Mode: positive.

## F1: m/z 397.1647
(109.029) 5.8 C6H5O2+; (209.133) 2.3 C16H17+; (215.143) 2.4 C15H19O+; (220.060) 4.2; (223.148) 3.0 C17H19+; (234.185) 4.1; (237.127) 3.0 C17H17O+; (241.158) 2.1; (251.143) 4.8; (252.151) 5.0 C18H20O+•; (253.122) 4.0 C17H17O2+; (261.127) 1.8 C19H17O+; (265.159) 2.2 C19H21O+; (267.138) 1.8; (269.153) 2.9 C18H21O2+; (279.138) 9.6 C19H19O2+; (283.169) 2.7; (287.055) 8.4 C15H11O6+; (295.133) 5.1 C19H19O3+; (296.140) 4.0; (297.148) 7.7 C19H21O3+; (323.091) 14.4 C19H15O5+ (C4H10O lost); (351.086) 11.5; (351.159) 4.0; (353.174) 4.2; (369.097) 3.6; (369.170) 6.1 C22H25O5+ (CO lost); (397.165) 100.0 precursor
Which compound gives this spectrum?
The ion is C23H25O6+. RT 33.2 min.

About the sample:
Source: Aspergillus nidulans
Acquired on: Q Exactive
Preparation in this study: Organic solvent extracts of fungal cultures analysed by LC-MS/MS on a Q Exactive.
This injection: strain: FGSC A4; extract: organic solvent extract; genotype: wild type
Dataset: Effect of HDAC inhibition on metabolome of Aspergillus nidulans and discovery of many aspercryptins
